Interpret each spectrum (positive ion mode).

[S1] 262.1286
216.123	100 C10H18NO4+;
198.112	40 C10H16NO3+;
81.034	36 C5H5O+;
244.117	31;
154.086	21 C8H12NO2+;
130.051	21;
87.032	20;
112.038	18;
150.091	18 C9H12NO+;
84.081	17 C5H10N+
Ion formula C11H20NO6+; adduct and structure open. Class: Carboxylic acids and derivatives. Confidence 0.99. Retention time: 0.3 min.
Possible structures for C11H21NO7 [M+H-H2O]+ (probability): CC(C)C(NCC(=O)C(O)C(O)C(O)CO)C(=O)O, p=14% | N-(1-deoxy-fructopyranos-1-yl)-valine betaine, CC(C)C(NCC1(O)OCC(O)C(O)C1O)C(=O)O, p=8% | N-(1-Deoxy-1-fructosyl)valine, CC(C)C(NCC1(O)OC(CO)C(O)C1O)C(=O)O, p=7% | none of these, p=71%

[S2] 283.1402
134.096	100 C9H12N+;
162.091	47 C10H12NO+;
132.081	26 C9H10N+;
178.086	21 C10H12NO2+;
152.056	20;
265.129	17 C12H17N4O3+;
206.081	14 C11H12NO3+;
108.045	12 C6H6NO+;
204.113	11 C11H14N3O+;
205.096	10 C11H13N2O2+
Ion C12H19N4O4+, likely [M+H]+ of C12H18N4O4; structure open. Class: Carboxylic acids and derivatives. Confidence 0.93. Retention time: 0.4 min.

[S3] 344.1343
280.118	100 C14H18NO5+;
148.075	77 C9H10NO+;
136.076	62 C8H10NO+;
123.044	61 C7H7O2+;
165.054	59 C9H9O3+;
308.112	58 C15H18NO6+;
326.125	35;
147.043	29 C9H7O2+;
306.119	27 C12H20NO8+;
161.069	25
Ion formula C15H22NO8+; adduct and structure open. Class: Carboxylic acids and derivatives. Confidence 1.00. Retention time: 0.4 min.

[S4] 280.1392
216.123	100 C10H18NO4+;
198.112	37 C10H16NO3+;
244.118	35 C11H18NO5+;
262.128	21 C11H20NO6+;
161.068	18;
217.126	11;
130.086	11 C6H12NO2+;
84.081	10 C5H10N+;
114.091	10 C6H12NO+;
214.107	10 C10H16NO4+
Ion C11H22NO7+, likely [M+H]+ of C11H21NO7; structure open. Class: Carboxylic acids and derivatives. Confidence 0.99. Retention time: 0.3 min.
Possible structures for C11H21NO7 [M+H]+ (probability): CC(C)C(NCC(=O)C(O)C(O)C(O)CO)C(=O)O, p=22% | N-(1-Deoxy-1-fructosyl)valine, CC(C)C(NCC1(O)OC(CO)C(O)C1O)C(=O)O, p=20% | N-(1-deoxy-fructopyranos-1-yl)-valine betaine, CC(C)C(NCC1(O)OCC(O)C(O)C1O)C(=O)O, p=19% | CC(C)C(NC(C=O)C(O)C(O)C(O)CO)C(=O)O, p=8% | none of these, p=31%

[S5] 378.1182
378.118	100 C18H20NO8+ (precursor);
360.108	17 C18H18NO7+;
288.086	9 C15H14NO5+;
319.106	7 C16H17NO6+•;
120.080	5 C8H10N+;
258.075	4 C14H12NO4+;
332.110	3;
285.096	3 C13H17O7+;
361.121	2;
270.082	2
Best formula C18H19NO8 as [M+H]+; not identified further. Retention time: 1.4 min.

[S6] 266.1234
248.113	100 C10H18NO6+;
98.061	55 C5H8NO+;
230.103	52 C10H16NO5+;
128.071	41 C6H10NO2+;
87.044	26 C4H7O2+;
116.070	25 C5H10NO2+;
194.081	24 C10H12NO3+;
182.081	23 C9H12NO3+;
97.029	21 C5H5O2+;
212.092	17 C10H14NO4+
Ion C10H20NO7+, likely [M+H]+ of C10H19NO7; structure open. Class: Carboxylic acids and derivatives. Confidence 0.96. Retention time: 0.3 min.
Possible structures for C10H19NO7 [M+H]+ (probability): 1-[(3-carboxypropyl)amino]-1-deoxy-fructofuranose, O=C(O)CCCNCC1(O)OC(CO)C(O)C1O, p=30% | O=C(O)CCCNCC1(O)OCC(O)C(O)C1O, p=9% | O=C(O)CCCNC1C(O)OC(CO)C(O)C1O, p=6% | O=C(O)CCCNCC(=O)C(O)C(O)C(O)CO, p=4% | O=C(O)CCCNCC1OC(O)(CO)C(O)C1O, p=3% | none of these, p=48%

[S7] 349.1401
130.065	100 C9H8N+;
331.130	73 C17H19N2O5+;
170.060	71 C11H8NO+;
144.081	68 C10H10N+;
210.091	61 C14H12NO+;
276.123	38 C15H18NO4+;
258.112	29 C15H16NO3+;
285.123	18 C16H17N2O3+;
188.070	17 C11H10NO2+;
195.090	16 C10H13NO3+•
Ion C17H21N2O6+, likely [M+H]+ of C17H20N2O6; structure open. Confidence 0.92. Retention time: 0.7 min.
Possible structures for C17H20N2O6 [M+H]+ (probability): O=CC(O)C(O)CC(O)C1NC(C(=O)O)Cc2c1[nH]c1ccccc21 (in silico), p=12% | none of these, p=88%

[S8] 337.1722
337.172	100 C12H25N4O7+ (precursor);
130.098	39 C5H12N3O+;
114.102	38 C5H12N3+;
175.119	38 C6H15N4O2+;
198.112	33 C10H16NO3+;
242.103	32 C11H16NO5+;
158.092	30 C6H12N3O2+;
257.161	25 C11H21N4O3+;
260.113	25 C11H18NO6+;
232.118	19 C10H18NO5+
Ion C12H25N4O7+, likely [M+H]+ of C12H24N4O7; structure open. Confidence 0.95. Retention time: 0.2 min.
Possible structures for C12H24N4O7 [M+H]+ (probability): N2-Fructopyranosylarginine, N=C(N)NCCCC(NCC1(O)OCC(O)C(O)C1O)C(=O)O, p=17% | NC(N)=NCCCC(NC(C=O)C(O)C(O)C(O)CO)C(=O)O (in silico), p=8% | NC(N)=NCCCC(NC1C(O)OC(CO)C(O)C1O)C(=O)O, p=7% | NC(N)=NCCCC(NCC(=O)C(O)C(O)C(O)CO)C(=O)O, p=6% | none of these, p=62%

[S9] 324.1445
324.145	100 C16H22NO6+ (precursor);
234.112	97 C13H16NO3+;
132.081	22 C9H10N+;
178.087	22;
120.081	19 C8H10N+;
191.095	19 C11H13NO2+•;
235.117	17;
127.038	17;
85.029	16 C4H5O2+;
174.091	14 C11H12NO+
Ion formula C16H22NO6+; adduct and structure open. Confidence 0.95. Retention time: 0.5 min.

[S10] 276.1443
230.139	100 C11H20NO4+;
212.128	35 C11H18NO3+;
161.068	23;
258.133	23 C12H20NO5+;
128.107	18 C7H14NO+;
112.040	11 C5H6NO2+;
86.097	11 C5H12N+;
87.032	11;
143.058	10;
168.102	10 C9H14NO2+
Ion formula C12H22NO6+; adduct and structure open. Class: Carboxylic acids and derivatives. Confidence 1.00. Retention time: 0.4 min.

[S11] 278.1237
216.123	100 C10H18NO4+;
214.107	63 C10H16NO4+;
242.102	61 C11H16NO5+;
128.070	48 C6H10NO2+;
260.113	41 C11H18NO6+;
244.117	36;
232.118	32 C10H18NO5+;
198.112	31 C10H16NO3+;
262.130	25;
196.097	17 C10H14NO3+
Ion C11H20NO7+, likely [M+H]+ of C11H19NO7; structure open. Class: Carboxylic acids and derivatives. Confidence 0.96. Retention time: 0.3 min.
Possible structures for C11H19NO7 [M+H]+ (probability): O=C(CN1CCCC1C(=O)O)C(O)C(O)C(O)CO, p=25% | O=C(O)C1CCCN1CC1(O)OCC(O)C(O)C1O, p=12% | N-(1-Deoxy-1-fructosyl)proline, O=C(O)C1CCCN1CC1(O)OC(CO)C(O)C1O, p=7% | O=C(O)C1CCCN1C1C(O)OC(CO)C(O)C1O, p=5% | none of these, p=51%

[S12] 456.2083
276.144	100 C12H22NO6+;
230.139	86 C11H20NO4+;
258.133	61 C12H20NO5+;
402.176	25 C18H28NO9+;
127.038	24 C6H7O3+;
438.194	23;
420.188	23;
275.110	20;
212.126	20;
277.147	19
Ion C18H34NO12+, likely [M+H]+ of C18H33NO12; structure open. Confidence 0.93. Retention time: 0.4 min.
Possible structures for C18H33NO12 [M+H]+ (probability): CC(C)CC(NCC1(O)OCC(O)C(OC2OC(CO)C(O)C(O)C2O)C1O)C(=O)O, p=22% | CC(C)CC(NCC1(O)OC(CO)C(OC2OC(CO)C(O)C(O)C2O)C1O)C(=O)O, p=13% | none of these, p=65%

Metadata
Source given for the study: food metagenome
MS platform: maXis
Extract: ethanol-water (19:1)
Setting: solid material, frozen
Food category: food_source_plant
Method: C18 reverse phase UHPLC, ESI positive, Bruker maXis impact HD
Material: Bagel
Data set: GFOP - Food - Beverage - Data set 1
Tags: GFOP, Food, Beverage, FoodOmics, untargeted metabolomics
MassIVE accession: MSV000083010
